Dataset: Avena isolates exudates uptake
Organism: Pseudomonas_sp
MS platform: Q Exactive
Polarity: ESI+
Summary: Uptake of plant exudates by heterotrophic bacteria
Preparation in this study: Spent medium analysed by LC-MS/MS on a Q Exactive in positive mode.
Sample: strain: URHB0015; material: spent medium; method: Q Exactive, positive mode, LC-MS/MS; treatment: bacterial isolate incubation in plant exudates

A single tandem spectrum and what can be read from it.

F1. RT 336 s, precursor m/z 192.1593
- vs, >60%: 192.1601 [precursor]
- s, 25-60%: 174.1495 [C9H20NO2+]
- m, 5-25%: 98.0972 [C6H12N+] / 116.1077 [C6H14NO+]
- w, <5%: 86.0612 / 107.9677 / 134.1182 / 156.1390 [C9H18NO+] / 175.1523

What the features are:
F1 (192.1593): [M+H]+ of Triisopropanolamine (C9H21NO3); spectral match. CC(O)CN(CC(C)O)CC(C)O
